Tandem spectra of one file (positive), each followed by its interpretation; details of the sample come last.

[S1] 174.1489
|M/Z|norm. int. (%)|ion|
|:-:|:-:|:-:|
|55.055|3||
|56.050|6|C3H6N+|
|67.055|3||
|69.034|4|C4H5O+|
|69.070|9|C5H9+|
|70.065|8|C4H8N+|
|71.049|9|C4H7O+|
|72.045|8|C3H6NO+|
|83.049|4||
|86.060|10|C4H8NO+ (loss of C5H12O)|
|93.070|3||
|95.086|29|C7H11+ (loss of C2H9NO2)|
|112.112|54|C7H14N+ (loss of C2H6O2)|
|113.096|5|C7H13O+ (loss of C2H7NO)|
|114.092|4|C6H12NO+ (loss of C3H8O)|
|128.143|41|C8H18N+ (loss of CH2O2)|
|129.045|4||
|130.065|7||
|130.123|100|C7H16NO+ (loss of C2H4O)|
|131.126|3||
|151.938|3||
|156.138|45|C9H18NO+ (loss of H2O)|
Ion formula C9H20NO2+; adduct and structure open. (p = 0.99). tR 65 s.

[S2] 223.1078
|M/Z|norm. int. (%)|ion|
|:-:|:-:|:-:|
|73.029|4||
|83.061|6||
|84.081|10||
|95.060|3||
|95.086|2||
|112.076|39||
|113.079|4||
|120.081|100|C8H10N+|
|121.084|3||
|123.055|2||
|140.071|13||
|149.060|2|C9H9O2+ (loss of C2H6N2O)|
|155.975|3||
|166.086|54|C9H12NO2+ (loss of C2H3NO)|
|167.090|2||
|177.102|20|C10H13N2O+ (loss of CH2O2)|
|179.013|8||
|197.023|5||
|205.097|8|C11H13N2O2+ (loss of H2O)|
|205.133|3||
|206.118|2||
|223.108|19|C11H15N2O3+ (precursor)|
Level 3: C11H14N2O3 | [M+H]+ | Glycyl-L-phenylalanine or isomer | c1ccccc1CC(NC(=O)CN)C(=O)O. Class: Organic acids and derivatives / Carboxylic acids and derivatives. tR 45 s.

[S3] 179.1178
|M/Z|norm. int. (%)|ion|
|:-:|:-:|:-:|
|70.065|3|C4H8N+|
|73.029|3||
|91.054|14|C7H7+ (loss of C3H8N2O)|
|105.070|3|C8H9+ (loss of C2H6N2O)|
|110.060|5|C6H8NO+ (loss of C4H7N)|
|117.070|16|C9H9+ (loss of CH6N2O)|
|119.049|1||
|134.096|44|C9H12N+ (loss of CH3NO)|
|150.092|2||
|179.118|100|C10H15N2O+ (precursor)|
Ion formula C10H15N2O+; adduct and structure open. (p = 0.97). tR 60 s.

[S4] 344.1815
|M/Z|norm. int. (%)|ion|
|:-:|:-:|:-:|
|70.065|32|C4H8N+|
|72.081|13|C4H10N+|
|84.081|3||
|86.097|39|C5H12N+|
|89.060|6|C4H9O2+|
|116.071|100|C5H10NO2+|
|118.087|4||
|130.065|3||
|136.076|15|C8H10NO+|
|155.082|3||
|171.077|3||
|183.113|12|C9H15N2O2+|
|196.061|5|C9H10NO4+|
|201.123|9|C9H17N2O3+|
|229.119|9|C10H17N2O4+|
|229.155|3||
|231.098|14|C9H15N2O5+|
|231.171|5|C11H23N2O3+|
|284.140|5||
|309.145|4||
Likely formula C15H25N3O6 ([M+H]+, ion C15H26N3O6+). Likely class: Polypeptides. (p = 0.95). tR 55 s.
Structure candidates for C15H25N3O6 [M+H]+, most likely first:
- Ile-Asp-Pro, CCC(C)C(N)C(=O)NC(CC(=O)O)C(=O)N1CCCC1C(=O)O 49%
- Leu-Asp-Pro, CC(C)CC(N)C(=O)NC(CC(=O)O)C(=O)N1CCCC1C(=O)O 11%
- something else 40%

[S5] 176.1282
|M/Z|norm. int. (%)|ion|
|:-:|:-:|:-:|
|55.935|10||
|69.034|7|C4H5O+|
|69.070|6|C5H9+|
|74.024|29|C2H4NO2+|
|95.086|38|C7H11+ (loss of CH7NO3)|
|100.112|25|C6H14N+ (loss of C2H4O3)|
|112.112|100|C7H14N+ (loss of CH2O2 + H2O)|
|120.081|8||
|125.961|6||
|128.951|39||
|129.045|10||
|130.065|19||
|130.123|56|C7H16NO+ (loss of CH2O2)|
|135.945|17||
|146.060|52||
|146.961|26||
|149.012|7||
|153.956|12||
|157.076|9||
|158.060|18||
|158.117|16|C8H16NO2+ (loss of H2O)|
|176.129|8|C8H18NO3+ (precursor)|
Likely formula C8H17NO3 ([M+H]+, ion C8H18NO3+). Likely class: Carboxylic acids and derivatives. (p = 0.95). tR 52 s.
Structure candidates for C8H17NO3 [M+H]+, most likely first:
- 2-amino-3-hydroxyoctanoic acid, CCCCCC(O)C(N)C(=O)O 26%
- something else 74%

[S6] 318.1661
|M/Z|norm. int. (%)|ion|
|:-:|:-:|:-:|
|70.065|12|C4H8N+|
|84.045|19|C4H6NO+|
|84.081|6|C5H10N+|
|86.097|100|C5H12N+|
|88.039|7|C3H6NO2+|
|102.055|14|C4H8NO2+|
|102.092|7|C5H12NO+|
|132.102|74|C6H14NO2+|
|141.066|39|C6H9N2O2+|
|143.118|15|C7H15N2O+|
|146.045|10|C5H8NO4+|
|159.076|69|C6H11N2O3+|
|169.061|12|C7H9N2O3+|
|173.128|6|C8H17N2O2+|
|187.071|35|C7H11N2O4+|
|188.071|15|C11H10NO2+|
|189.123|17|C8H17N2O3+|
|217.127|6||
|245.023|10||
|247.130|6|C10H19N2O5+ (loss of C3H5NO)|
|263.033|10||
|291.065|18||
Likely formula C13H23N3O6 ([M+H]+, ion C13H24N3O6+). Likely class: Carboxylic acids and derivatives. (p = 0.96). tR 59 s.
Structure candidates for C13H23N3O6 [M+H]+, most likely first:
- Glu-Gly-Leu, CC(C)CC(NC(=O)CNC(=O)C(N)CCC(=O)O)C(=O)O 16%
- Glu-Gly-Ile, CCC(C)C(NC(=O)CNC(=O)C(N)CCC(=O)O)C(=O)O 8%
- something else 76%

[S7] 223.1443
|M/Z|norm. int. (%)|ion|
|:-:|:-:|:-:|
|73.029|8|C3H5O2+|
|84.081|4|C5H10N+|
|86.097|3|C5H12N+|
|89.060|4||
|95.086|7|C7H11+|
|120.081|25|C8H10N+|
|123.080|4|C8H11O+|
|136.076|8|C8H10NO+ (loss of C4H9NO)|
|150.092|5|C9H12NO+ (loss of C3H7NO)|
|155.975|7||
|162.055|5||
|163.075|6|C10H11O2+ (loss of C2H8N2)|
|164.107|3|C10H14NO+ (loss of C2H5NO)|
|166.087|15|C9H12NO2+ (loss of C3H7N)|
|177.103|6|C10H13N2O+ (loss of C2H6O)|
|177.956|5||
|180.102|11|C10H14NO2+ (loss of C2H5N)|
|188.107|3|C12H14NO+ (loss of H2O + NH3)|
|200.972|6||
|205.134|15|C12H17N2O+ (loss of H2O)|
|206.118|10|C12H16NO2+ (loss of NH3)|
|223.144|100|C12H19N2O2+ (precursor)|
Ion formula probably C12H19N2O2+. (p = 0.85). tR 61 s.

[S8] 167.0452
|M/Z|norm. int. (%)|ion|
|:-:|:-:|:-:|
|84.960|24||
|94.029|2||
|102.970|5||
|104.013|3||
|112.039|3||
|120.081|5||
|140.034|100|C6H6NO3+ (loss of HCN)|
|141.038|3||
|167.045|92|C7H7N2O3+ (precursor)|
Likely formula C7H6N2O3 ([M+H]+, ion C7H7N2O3+). Likely class: Pyridines and derivatives. (p = 0.99). tR 47 s.
Structure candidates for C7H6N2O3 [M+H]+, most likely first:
- 6-carbamoylpyridine-2-carboxylic acid, NC(=O)c1cccc(C(=O)O)n1 12%
- 2-carbamoylpyridine-4-carboxylic acid, NC(=O)c1cc(C(=O)O)ccn1 8%
- something else 80%

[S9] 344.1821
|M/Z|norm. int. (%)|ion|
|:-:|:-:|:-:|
|70.065|50|C4H8N+|
|72.081|8|C4H10N+|
|86.097|52|C5H12N+|
|89.060|6|C4H9O2+|
|115.123|10|C6H15N2+|
|116.071|100|C5H10NO2+|
|118.086|8|C5H12NO2+|
|129.102|4||
|136.076|9|C8H10NO+|
|171.076|3||
|183.113|13|C9H15N2O2+|
|196.061|5|C9H10NO4+|
|201.124|12|C9H17N2O3+|
|211.108|3||
|211.144|3||
|213.088|4|C9H13N2O4+|
|223.003|4||
|223.109|3||
|229.118|8|C10H17N2O4+|
|231.098|38|C9H15N2O5+|
|327.200|4||
|344.182|6|C15H26N3O6+ (precursor)|
Likely formula C15H25N3O6 ([M+H]+, ion C15H26N3O6+). Likely class: Polypeptides. (p = 0.96). tR 43 s.
Structure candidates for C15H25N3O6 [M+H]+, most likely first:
- Ile-Asp-Pro, CCC(C)C(N)C(=O)NC(CC(=O)O)C(=O)N1CCCC1C(=O)O 49%
- Leu-Asp-Pro, CC(C)CC(N)C(=O)NC(CC(=O)O)C(=O)N1CCCC1C(=O)O 11%
- something else 40%

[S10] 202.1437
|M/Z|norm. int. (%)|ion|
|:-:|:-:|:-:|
|55.055|2||
|56.050|3||
|81.070|3||
|86.097|5|C5H12N+|
|95.086|19|C7H11+|
|97.101|11|C7H13+|
|111.044|2||
|122.097|2||
|123.080|5|C8H11O+ (loss of C2H9NO2)|
|140.107|44|C8H14NO+ (loss of C2H6O2)|
|156.048|3||
|158.118|100|C8H16NO2+ (loss of C2H4O)|
|159.121|4||
|166.123|3||
|184.133|6|C10H18NO2+ (loss of H2O)|
|202.144|10|C10H20NO3+ (precursor)|
Ion formula C10H20NO3+; adduct and structure open. (p = 1.00). tR 64 s.

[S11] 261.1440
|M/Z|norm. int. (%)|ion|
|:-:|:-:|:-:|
|69.070|3||
|84.045|33|C4H6NO+|
|86.097|100|C5H12N+|
|87.100|2||
|102.055|2|C4H8NO2+|
|130.050|15|C5H8NO3+|
|132.102|63|C6H14NO2+|
|170.117|3|C9H16NO2+ (loss of C2H5NO3)|
|198.112|16|C10H16NO3+ (loss of CH5NO2)|
|244.118|12|C11H18NO5+ (loss of NH3)|
[M+H]+ of gamma-Glutamylleucine (C11H20N2O5); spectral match. CC(C)CC(NC(=O)CCC(N)C(=O)O)C(=O)O Isomers are not excluded. Class: Organic acids and derivatives > Carboxylic acids and derivatives. tR 57 s.

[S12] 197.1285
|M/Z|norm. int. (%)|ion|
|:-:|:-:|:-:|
|81.045|2||
|95.060|2||
|151.123|13|C9H15N2+ (loss of CH2O2)|
|179.118|100|C10H15N2O+ (loss of H2O)|
|180.122|5||
|197.129|86|C10H17N2O2+ (precursor)|
Likely formula C10H16N2O2 ([M+H]+, ion C10H17N2O2+). (p = 0.97). tR 51 s.
Structure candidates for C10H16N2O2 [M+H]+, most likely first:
- 7-(1H-imidazol-5-yl)heptanoic acid, O=C(O)CCCCCCc1cnc[nH]1 32%
- 7-(1H-imidazol-2-yl)heptanoic acid, O=C(O)CCCCCCc1ncc[nH]1 4%
- something else 64%

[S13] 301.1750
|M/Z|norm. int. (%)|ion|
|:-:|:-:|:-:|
|70.065|34|C4H8N+|
|72.081|9|C4H10N+|
|84.081|6|C5H10N+|
|86.097|26|C5H12N+|
|102.091|28|C5H12NO+|
|116.070|9|C5H10NO2+|
|123.117|8|C9H15+|
|128.071|17|C6H10NO2+|
|130.086|6|C6H12NO2+|
|185.165|5|C10H21N2O+|
|187.108|27|C8H15N2O3+|
|219.149|8|C13H19N2O+ (loss of CH6O4)|
|229.155|6|C11H21N2O3+ (loss of C3H4O2)|
|235.144|15|C13H19N2O2+ (loss of CH6O3)|
|237.160|27|C13H21N2O2+ (loss of CH2O2 + H2O)|
|247.144|20|C14H19N2O2+ (loss of 3 H2O)|
|253.155|37|C13H21N2O3+ (loss of CH4O2)|
|265.155|35|C14H21N2O3+ (loss of 2 H2O)|
|265.190|5||
|283.165|100|C14H23N2O4+ (loss of H2O)|
|284.166|5||
|301.175|37|C14H25N2O5+ (precursor)|
Ion formula C14H25N2O5+; adduct and structure open. (p = 0.99). tR 53 s.

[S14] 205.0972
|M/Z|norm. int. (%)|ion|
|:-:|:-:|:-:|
|118.065|8|C8H8N+ (loss of C3H5NO2)|
|132.081|4|C9H10N+ (loss of C2H3NO2)|
|144.081|13|C10H10N+ (loss of CH3NO2)|
|146.060|76|C9H8NO+ (loss of C2H5NO)|
|147.064|4||
|159.092|9|C10H11N2+ (loss of CH2O2)|
|170.060|4|C11H8NO+ (loss of H2O + NH3)|
|188.071|100|C11H10NO2+ (loss of NH3)|
|189.074|6||
[M+H]+ of Tryptophan (C11H12N2O2); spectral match. NC(Cc1c[nH]c2ccccc12)C(=O)O Alternative with the same formula: O=C(O)CNCc1c[nH]c2ccccc12. Belongs to Organoheterocyclic compounds / Indoles and derivatives. tR 54 s.

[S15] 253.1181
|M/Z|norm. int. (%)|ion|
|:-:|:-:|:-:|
|60.045|60|C2H6NO+|
|87.055|4|C3H7N2O+|
|105.070|4|C8H9+|
|120.081|77|C8H10N+|
|121.085|2||
|149.060|3|C9H9O2+|
|162.091|4|C10H12NO+ (loss of C2H5NO3)|
|166.086|100|C9H12NO2+ (loss of C3H5NO2)|
|167.090|4||
|207.113|23|C11H15N2O2+ (loss of CH2O2)|
|235.108|6|C12H15N2O3+ (loss of H2O)|
|235.145|2||
|236.128|8||
|253.118|22|C12H17N2O4+ (precursor)|
C12H16N2O4, [M+H]+: Ser-phe or an isomer (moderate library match). c1ccccc1CC(NC(=O)C(N)CO)C(=O)O. (Organic acids and derivatives / Carboxylic acids and derivatives). tR 50 s.

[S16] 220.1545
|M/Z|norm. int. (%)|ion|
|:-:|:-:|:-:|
|95.086|10|C7H11+|
|97.101|6|C7H13+|
|123.081|2||
|140.107|29|C8H14NO+ (loss of C2H8O3)|
|158.060|5||
|158.118|100|C8H16NO2+ (loss of C2H6O2)|
|159.121|6||
|175.087|2||
|202.144|14|C10H20NO3+ (loss of H2O)|
Ion formula C10H22NO4+; adduct and structure open. (p = 1.00). tR 53 s.

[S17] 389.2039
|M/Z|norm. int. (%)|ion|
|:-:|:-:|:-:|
|70.065|7|C4H8N+|
|72.081|28|C4H10N+|
|83.061|8|C4H7N2+|
|84.045|26|C4H6NO+|
|84.081|6|C5H10N+|
|86.097|100|C5H12N+|
|102.055|11|C4H8NO2+|
|129.066|25|C5H9N2O2+|
|129.102|8|C6H13N2O+|
|132.102|19|C6H14NO2+|
|141.066|7|C6H9N2O2+|
|159.077|7|C6H11N2O3+|
|187.072|7|C7H11N2O4+|
|189.123|7|C8H17N2O3+|
|197.129|6|C10H17N2O2+|
|201.085|5||
|203.139|9|C9H19N2O3+|
|212.104|11|C9H14N3O3+|
|215.103|6|C9H15N2O4+|
|240.098|18|C10H14N3O4+|
|243.134|6|C11H19N2O4+|
|371.192|10|C16H27N4O6+ (loss of H2O)|
Likely formula C16H28N4O7 ([M+H]+, ion C16H29N4O7+). (p = 0.93). tR 44 s.

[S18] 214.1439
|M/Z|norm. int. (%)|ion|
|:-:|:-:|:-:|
|70.065|20|C4H8N+|
|72.081|14|C4H10N+|
|82.065|10|C5H8N+|
|84.081|9|C5H10N+|
|84.960|10||
|85.065|12|C5H9O+|
|86.097|15|C5H12N+|
|114.055|14|C5H8NO2+|
|128.071|100|C6H10NO2+ (loss of C5H10O)|
|150.091|10|C9H12NO+ (loss of C2H8O2)|
|154.123|9|C9H16NO+ (loss of C2H4O2)|
|168.102|13|C9H14NO2+ (loss of C2H6O)|
|168.138|27|C10H18NO+ (loss of CH2O2)|
|170.117|18|C9H16NO2+ (loss of C2H4O)|
|172.943|9||
|176.938|14||
|178.123|8|C11H16NO+ (loss of 2 H2O)|
|190.954|7||
|196.097|17||
|196.133|38|C11H18NO2+ (loss of H2O)|
|196.170|13||
|214.143|49|C11H20NO3+ (precursor)|
Likely formula C11H19NO3 ([M+H]+, ion C11H20NO3+). (p = 0.89). tR 51 s.

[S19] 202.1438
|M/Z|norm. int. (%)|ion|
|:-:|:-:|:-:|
|55.055|3||
|56.050|3||
|81.070|4||
|83.049|4|C5H7O+|
|86.097|9|C5H12N+|
|88.039|3||
|93.070|3||
|95.086|20|C7H11+|
|97.101|11|C7H13+|
|111.044|3||
|112.112|3||
|122.097|3||
|123.080|4|C8H11O+ (loss of C2H9NO2)|
|139.075|4||
|140.107|46|C8H14NO+ (loss of C2H6O2)|
|158.060|6||
|158.118|100|C8H16NO2+ (loss of C2H4O)|
|159.091|8||
|159.121|4||
|166.123|4||
|184.133|13|C10H18NO2+ (loss of H2O)|
|202.144|18|C10H20NO3+ (precursor)|
Ion formula C10H20NO3+; adduct and structure open. (p = 1.00). tR 53 s.

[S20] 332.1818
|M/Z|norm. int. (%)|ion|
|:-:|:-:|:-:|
|70.066|5|C4H8N+|
|72.081|52|C4H10N+|
|84.081|5|C5H10N+|
|86.097|100|C5H12N+|
|102.055|10|C4H8NO2+|
|127.087|5|C6H11N2O+|
|132.102|19|C6H14NO2+|
|155.082|13|C7H11N2O2+|
|173.092|18|C7H13N2O3+|
|185.165|34|C10H21N2O+|
|186.124|8|C8H16N3O2+|
|187.108|27|C8H15N2O3+|
|199.181|5|C11H23N2O+|
|201.087|8|C8H13N2O4+|
|203.139|8|C9H19N2O3+|
|213.160|12|C11H21N2O2+|
|215.141|5||
|253.155|11|C13H21N2O3+ (loss of CH5NO3)|
|277.155|13||
|295.166|6||
|313.175|18||
|314.179|5||
Likely formula C14H25N3O6 ([M+H]+, ion C14H26N3O6+). (p = 0.96). tR 52 s.

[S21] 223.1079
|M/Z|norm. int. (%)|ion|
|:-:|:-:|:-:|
|73.029|2||
|84.081|2||
|112.076|6||
|120.081|100|C8H10N+ phenylalanine immonium|
|121.084|3||
|131.049|2|C9H7O+ (loss of C2H8N2O2)|
|136.076|2||
|140.070|3||
|149.060|3|C9H9O2+ (*C(Cc1ccccc1)C(=O)O)|
|166.086|59|C9H12NO2+ (*NC(Cc1ccccc1)C(=O)O)|
|167.090|2||
|177.102|20|C10H13N2O+ (loss of CH2O2)|
|205.134|2||
|206.118|3||
|223.111|5||
Level 2: Glycyl-L-phenylalanine | C11H14N2O3 | [M+H]+ | NCC(=O)NC(Cc1ccccc1)C(=O)O. Belongs to Organic acids and derivatives > Carboxylic acids and derivatives. tR 56 s.

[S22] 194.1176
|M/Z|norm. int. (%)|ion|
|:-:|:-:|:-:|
|58.066|12|C3H8N+|
|69.034|2||
|70.065|2|C4H8N+|
|86.096|2|C5H12N+|
|89.060|6||
|105.070|4|C8H9+ (loss of C3H7NO2)|
|107.049|2|C7H7O+ (loss of C4H9NO)|
|124.039|2||
|133.086|2||
|134.096|2|C9H12N+ (loss of C2H4O2)|
|135.044|42|C8H7O2+ (loss of C3H9N)|
|141.971|2||
|146.060|2|C9H8NO+ (loss of C2H8O)|
|148.112|2||
|151.123|7||
|166.086|5|C9H12NO2+ (loss of C2H4)|
|170.973|2||
|176.107|17|C11H14NO+ (loss of H2O)|
|177.101|3||
|177.138|1||
|178.086|4|C10H12NO2+ (loss of CH4)|
|194.118|100|C11H16NO2+ (precursor)|
Ion formula C11H16NO2+; adduct and structure open. Possibly formed in the source. (p = 0.94). tR 60 s.

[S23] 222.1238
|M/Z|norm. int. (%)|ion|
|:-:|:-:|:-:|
|83.061|10|C4H7N2+|
|84.081|17|C5H10N+|
|95.060|4|C5H7N2+|
|95.085|3||
|112.076|91|C6H10NO+|
|113.079|3||
|120.081|57|C8H10N+|
|123.055|5|C6H7N2O+ (loss of C5H9NO)|
|140.071|34|C7H10NO2+ (loss of C4H6N2)|
|141.110|3||
|158.060|8|C10H8NO+ (loss of CH8N2O)|
|158.118|4||
|159.064|2||
|159.121|9||
|166.086|35|C9H12NO2+ (loss of C2H4N2)|
|175.087|3||
|177.103|12|C10H13N2O+ (loss of CH3NO)|
|222.124|100|C11H16N3O2+ (precursor)|
Ion formula probably C11H16N3O2+. This ion alone may not settle the call. (p = 0.54). tR 52 s.

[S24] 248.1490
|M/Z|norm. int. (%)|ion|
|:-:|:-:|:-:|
|56.050|5|C3H6N+|
|70.065|5|C4H8N+|
|86.097|16|C5H12N+|
|88.039|19|C3H6NO2+|
|104.053|10||
|109.101|10|C8H13+|
|116.071|13|C5H10NO2+|
|132.102|9|C6H14NO2+|
|152.107|7|C9H14NO+ (loss of C2H8O4)|
|155.027|4||
|160.076|4|C10H10NO+ (loss of CH12O4)|
|168.138|9|C10H18NO+ (loss of CH4O4)|
|170.118|100|C9H16NO2+ (loss of C2H6O3)|
|171.122|5||
|172.133|5|C9H18NO2+ (loss of C2H4O3)|
|177.091|5|C11H13O2+ (loss of H9NO3)|
|188.128|9|C9H18NO3+ (loss of C2H4O2)|
|194.118|7|C11H16NO2+ (loss of 3 H2O)|
|201.122|7||
|212.128|19|C11H18NO3+ (loss of 2 H2O)|
|230.139|12|C11H20NO4+ (loss of H2O)|
|248.150|42|C11H22NO5+ (precursor)|
Likely formula C11H21NO5 ([M+H]+, ion C11H22NO5+). Likely class: Carboxylic acids and derivatives. (p = 0.96). tR 45 s.

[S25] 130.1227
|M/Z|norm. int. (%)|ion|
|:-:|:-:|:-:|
|55.055|7|C4H7+ (loss of C3H9NO)|
|56.050|12|C3H6N+ (loss of C4H10O)|
|57.034|4|C3H5O+ (loss of C4H11N)|
|67.055|25|C5H7+ (loss of C2H9NO)|
|69.070|30|C5H9+ (loss of C2H7NO)|
|70.065|8|C4H8N+ (loss of C3H8O)|
|71.049|26|C4H7O+ (loss of C3H9N)|
|71.930|8||
|84.081|17|C5H10N+ (loss of C2H6O)|
|87.004|37||
|88.953|11||
|89.940|6||
|93.070|6||
|95.086|100|C7H11+ (loss of H2O + NH3)|
|96.009|5||
|96.089|5||
|107.950|8||
|112.112|9|C7H14N+ (loss of H2O)|
|113.096|8|C7H13O+ (loss of NH3)|
|113.964|10||
|125.961|11||
|130.123|77|C7H16NO+ (precursor)|
Ion formula C7H16NO+; adduct and structure open. (p = 0.99). tR 65 s.

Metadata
Source given for the study: environmental samples
Instrument: Q Exactive
Preparation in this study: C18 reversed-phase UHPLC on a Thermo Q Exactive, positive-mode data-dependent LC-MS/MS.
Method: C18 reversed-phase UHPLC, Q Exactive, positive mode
Title: EMP 500 Metabolomics
Accession: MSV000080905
